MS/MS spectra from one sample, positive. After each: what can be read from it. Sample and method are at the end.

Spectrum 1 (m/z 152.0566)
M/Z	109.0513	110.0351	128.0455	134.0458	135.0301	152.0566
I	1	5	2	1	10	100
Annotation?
The ion is C5H6N5O+. Likely class: Imidazopyrimidines. It comes off at 73 s.
Assigned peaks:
  109.0513 C4H5N4+ (HNCO lost)
  110.0351 C4H4N3O+ (CH2N2 lost)
  134.0458 C5H4N5+ (H2O lost)
  135.0301 C5H3N4O+ (NH3 lost)
  152.0566 C5H6N5O+ (precursor)

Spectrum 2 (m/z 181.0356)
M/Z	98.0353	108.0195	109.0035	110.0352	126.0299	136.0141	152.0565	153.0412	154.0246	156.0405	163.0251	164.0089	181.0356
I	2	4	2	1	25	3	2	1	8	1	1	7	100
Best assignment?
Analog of Xanthopterin (N=c1nc(O)c2[nH]c(=O)cnc2[nH]1); mass difference +0.9840, +O -HN. Formula C6H4N4O3, [M+H]+. The scaffold is a hypothesis. It comes off at 74 s.
Assigned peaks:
  98.0353 C3H4N3O+ (C3HNO2 lost)
  108.0195 C4H2N3O+ (C2H3NO2 lost)
  109.0035 C4HN2O2+ (C2H4N2O lost)
  110.0352 C4H4N3O+ (C2HNO2 lost)
  126.0299 C4H4N3O2+ (C2HNO lost)
  153.0412 C5H5N4O2+ (CO lost)
  154.0246 C5H4N3O3+ (HCN lost)
  181.0356 C6H5N4O3+ (precursor)

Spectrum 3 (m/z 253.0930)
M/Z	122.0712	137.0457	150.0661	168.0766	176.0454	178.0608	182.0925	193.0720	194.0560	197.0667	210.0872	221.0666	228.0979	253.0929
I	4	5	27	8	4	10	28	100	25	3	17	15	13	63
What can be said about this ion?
Likely formula C10H12N4O4 ([M+H]+, ion C10H13N4O4+). It comes off at 74 s.
Assigned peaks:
  122.0712 C6H8N3+
  137.0457 C5H5N4O+
  150.0661 C7H8N3O+
  168.0766 C7H10N3O2+ (C3H3NO2 lost)
  178.0608 C8H8N3O2+ (C2H5NO2 lost)
  182.0925 C8H12N3O2+ (C2HNO2 lost)
  193.0720 C8H9N4O2+ (C2H4O2 lost)
  194.0560 C8H8N3O3+ (C2H5NO lost)
  210.0872 C9H12N3O3+ (HNCO lost)
  221.0666 C9H9N4O3+ (CH4O lost)
  253.0929 C10H13N4O4+ (precursor)

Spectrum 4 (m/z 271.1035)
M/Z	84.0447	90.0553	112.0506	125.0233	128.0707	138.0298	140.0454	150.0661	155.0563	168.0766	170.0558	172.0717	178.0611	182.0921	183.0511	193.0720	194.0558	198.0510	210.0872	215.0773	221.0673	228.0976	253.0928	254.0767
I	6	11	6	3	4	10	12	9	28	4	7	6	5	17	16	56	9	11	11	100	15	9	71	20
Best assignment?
Likely formula C10H14N4O5 ([M+H]+, ion C10H15N4O5+). It comes off at 75 s.
Assigned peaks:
  84.0447 C4H6NO+
  90.0553 C3H8NO2+
  112.0506 C4H6N3O+
  138.0298 C5H4N3O2+
  140.0454 C5H6N3O2+
  150.0661 C7H8N3O+
  155.0563 C5H7N4O2+
  170.0558 C6H8N3O3+
  172.0717 C6H10N3O3+ (C4H5NO2 lost)
  178.0611 C8H8N3O2+ (C2H7NO3 lost)
  182.0921 C8H12N3O2+ (C2H3NO3 lost)
  183.0511 C6H7N4O3+ (C4H8O2 lost)
  193.0720 C8H9N4O2+ (C2H6O3 lost)
  194.0558 C8H8N3O3+ (C2H7NO2 lost)
  198.0510 C7H8N3O4+ (C3H7NO lost)
  210.0872 C9H12N3O3+ (CH3NO2 lost)
  215.0773 C7H11N4O4+ (C3H4O lost)
  221.0673 C9H9N4O3+ (CH6O2 lost)
  228.0976 C9H14N3O4+ (HNCO lost)
  253.0928 C10H13N4O4+ (H2O lost)
  254.0767 C10H12N3O5+ (NH3 lost)

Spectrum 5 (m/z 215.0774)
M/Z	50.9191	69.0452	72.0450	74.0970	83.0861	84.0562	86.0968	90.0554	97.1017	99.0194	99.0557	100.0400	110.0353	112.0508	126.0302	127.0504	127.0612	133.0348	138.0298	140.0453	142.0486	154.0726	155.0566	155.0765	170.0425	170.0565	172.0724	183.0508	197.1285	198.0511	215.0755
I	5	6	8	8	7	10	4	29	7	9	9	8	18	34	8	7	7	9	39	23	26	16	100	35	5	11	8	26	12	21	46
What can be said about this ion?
Likely formula C7H10N4O4 ([M+H]+, ion C7H11N4O4+). It comes off at 76 s.
Structure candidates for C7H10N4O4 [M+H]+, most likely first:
  COC(=O)CNc1[nH]c(=O)[nH]c(=O)c1N (in silico) 0.07
  COCC(=O)Nc1c(O)nc(N)[nH]c1=O 0.05
  none of these 0.88
Assigned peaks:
  69.0452 C3H5N2+
  72.0450 C3H6NO+
  84.0562 C3H6N3+
  90.0554 C3H8NO2+
  99.0194 C3H3N2O2+
  99.0557 C4H7N2O+
  100.0400 C4H6NO2+
  110.0353 C4H4N3O+
  112.0508 C4H6N3O+
  126.0302 C4H4N3O2+ (C3H7NO2 lost)
  127.0504 C5H7N2O2+ (C2H4N2O2 lost)
  127.0612 C4H7N4O+ (C3H4O3 lost)
  138.0298 C5H4N3O2+ (C2H7NO2 lost)
  140.0453 C5H6N3O2+ (C2H5NO2 lost)
  142.0486 C4H6N4O2+•
  155.0566 C5H7N4O2+ (C2H4O2 lost)
  170.0565 C6H8N3O3+ (CH3NO lost)
  172.0724 C6H10N3O3+ (HNCO lost)
  183.0508 C6H7N4O3+ (CH4O lost)
  198.0511 C7H8N3O4+ (NH3 lost)
  215.0755 C7H11N4O4+ (precursor)

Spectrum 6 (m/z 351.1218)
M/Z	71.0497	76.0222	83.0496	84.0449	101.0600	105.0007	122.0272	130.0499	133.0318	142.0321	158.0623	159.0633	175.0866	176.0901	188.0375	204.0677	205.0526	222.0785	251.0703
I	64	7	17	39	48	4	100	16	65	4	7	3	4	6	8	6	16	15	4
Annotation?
Likely formula C13H22N2O7S ([M+H]+, ion C13H23N2O7S+). Likely class: Carboxylic acids and derivatives. It comes off at 77 s.
Assigned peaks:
  71.0497 C4H7O+
  76.0222 C2H6NS+
  83.0496 C5H7O+
  84.0449 C4H6NO+
  101.0600 C5H9O2+
  105.0007 C3H5O2S+
  122.0272 C3H8NO2S+
  130.0499 C5H8NO3+
  133.0318 C5H9O2S+
  188.0375 C7H10NO3S+
  205.0526 C8H13O4S+

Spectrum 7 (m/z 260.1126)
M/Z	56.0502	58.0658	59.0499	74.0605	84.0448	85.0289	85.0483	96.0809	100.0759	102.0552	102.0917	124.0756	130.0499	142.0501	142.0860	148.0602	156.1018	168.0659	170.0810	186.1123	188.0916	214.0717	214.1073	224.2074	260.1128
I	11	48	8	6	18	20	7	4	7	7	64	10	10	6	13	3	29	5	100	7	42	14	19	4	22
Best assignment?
The ion is C11H18NO6+. Likely class: Carboxylic acids and derivatives. It comes off at 79 s.
Assigned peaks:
  56.0502 C3H6N+
  58.0658 C3H8N+
  59.0499 C3H7O+
  74.0605 C3H8NO+
  84.0448 C4H6NO+
  85.0289 C4H5O2+
  96.0809 C6H10N+
  100.0759 C5H10NO+
  102.0552 C4H8NO2+
  102.0917 C5H12NO+
  124.0756 C7H10NO+
  130.0499 C5H8NO3+
  142.0501 C6H8NO3+
  142.0860 C7H12NO2+
  156.1018 C8H14NO2+
  168.0659 C8H10NO3+ (C3H8O3 lost)
  170.0810 C8H12NO3+ (C3H6O3 lost)
  186.1123 C9H16NO3+ (C2H2O3 lost)
  188.0916 C8H14NO4+ (C3H4O2 lost)
  214.0717 C9H12NO5+ (C2H6O lost)
  214.1073 C10H16NO4+ (CH2O2 lost)
  260.1128 C11H18NO6+ (precursor)

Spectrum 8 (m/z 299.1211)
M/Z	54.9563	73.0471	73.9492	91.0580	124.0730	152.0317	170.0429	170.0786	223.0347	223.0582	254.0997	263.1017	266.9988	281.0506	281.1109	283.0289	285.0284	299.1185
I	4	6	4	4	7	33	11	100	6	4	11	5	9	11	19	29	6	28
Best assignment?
Likely formula C11H20N2O6 ([M+Na]+, ion C11H20N2NaO6+). Likely class: Carboxylic acids and derivatives. It comes off at 80 s.
Assigned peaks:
  124.0730 C5H11NNaO+
  152.0317 C5H7NNaO3+
  170.0429 C5H9NNaO4+
  170.0786 C6H13NNaO3+
  223.0582 C9H12NaO5+ (C2H8N2O lost)
  254.0997 C10H17NNaO5+ (CH3NO lost)
  281.1109 C11H18N2NaO5+ (H2O lost)
  299.1185 C11H20N2NaO6+ (precursor)

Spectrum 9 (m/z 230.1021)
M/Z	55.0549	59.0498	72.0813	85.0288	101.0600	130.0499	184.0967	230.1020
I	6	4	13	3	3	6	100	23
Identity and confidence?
The ion is C10H16NO5+. Likely class: Carboxylic acids and derivatives. It comes off at 82 s.
Assigned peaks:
  55.0549 C4H7+
  72.0813 C4H10N+
  130.0499 C5H8NO3+
  184.0967 C9H14NO3+ (CH2O2 lost)
  230.1020 C10H16NO5+ (precursor)

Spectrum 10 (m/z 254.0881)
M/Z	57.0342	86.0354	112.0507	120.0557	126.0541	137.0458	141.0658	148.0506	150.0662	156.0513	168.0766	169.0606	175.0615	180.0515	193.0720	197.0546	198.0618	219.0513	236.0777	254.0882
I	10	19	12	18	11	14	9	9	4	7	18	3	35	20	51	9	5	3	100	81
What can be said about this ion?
Likely formula C9H11N5O4 ([M+H]+, ion C9H12N5O4+). Likely class: Pteridines and derivatives. It comes off at 92 s.
Structure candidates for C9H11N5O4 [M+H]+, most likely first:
  CCC(=O)C1=Nc2c([nH]c(N)nc2=O)N(O)C1O (in silico) 0.07
  CC(O)C(O)C1=NC2=NC(=N)NC(=O)C2NC1=O 0.04
  CC(O)C(=O)C1=Nc2c([nH]c(N)nc2=O)NC1O (in silico) 0.04
  none of these 0.85
Assigned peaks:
  57.0342 C3H5O+
  112.0507 C4H6N3O+
  120.0557 C6H6N3+
  126.0541 C4H6N4O+•
  137.0458 C5H5N4O+
  141.0658 C6H9N2O2+
  148.0506 C7H6N3O+
  168.0766 C7H10N3O2+ (C2H2N2O2 lost)
  175.0615 C8H7N4O+ (CH5NO3 lost)
  180.0515 C6H6N5O2+ (C3H6O2 lost)
  193.0720 C8H9N4O2+ (CH3NO2 lost)
  198.0618 C6H8N5O3+ (C3H4O lost)
  236.0777 C9H10N5O3+ (H2O lost)
  254.0882 C9H12N5O4+ (precursor)

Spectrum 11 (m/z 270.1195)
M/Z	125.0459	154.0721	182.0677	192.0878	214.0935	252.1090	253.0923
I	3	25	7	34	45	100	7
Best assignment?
Likely formula C10H15N5O4 ([M+H]+, ion C10H16N5O4+). It comes off at 92 s.
Assigned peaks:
  154.0721 C5H8N5O+
  182.0677 C6H8N5O2+ (C4H8O2 lost)
  192.0878 C8H10N5O+ (C2H6O3 lost)
  214.0935 C7H12N5O3+ (C3H4O lost)
  252.1090 C10H14N5O3+ (H2O lost)

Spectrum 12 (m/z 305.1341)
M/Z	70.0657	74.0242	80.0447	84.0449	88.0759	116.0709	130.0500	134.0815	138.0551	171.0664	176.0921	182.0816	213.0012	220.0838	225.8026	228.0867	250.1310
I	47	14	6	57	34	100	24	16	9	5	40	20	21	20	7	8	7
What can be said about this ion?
Likely formula C12H20N2O7 ([M+H]+, ion C12H21N2O7+). Likely class: Carboxylic acids and derivatives. It comes off at 93 s.
Assigned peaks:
  70.0657 C4H8N+
  74.0242 C2H4NO2+
  84.0449 C4H6NO+
  88.0759 C4H10NO+
  116.0709 C5H10NO2+
  130.0500 C5H8NO3+
  134.0815 C5H12NO3+
  138.0551 C7H8NO2+
  171.0664 C8H11O4+
  176.0921 C7H14NO4+
  182.0816 C9H12NO3+
  220.0838 C11H12N2O3+•
  228.0867 C10H14NO5+ (C2H7NO2 lost)

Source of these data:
Species: Synechococcus elongatus
Acquired on: Q Exactive HF
Preparation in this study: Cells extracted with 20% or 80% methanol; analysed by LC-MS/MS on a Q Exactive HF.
Strain: PCC 7942
Genotype: cutA knockout
Extract: 80% methanol
Title: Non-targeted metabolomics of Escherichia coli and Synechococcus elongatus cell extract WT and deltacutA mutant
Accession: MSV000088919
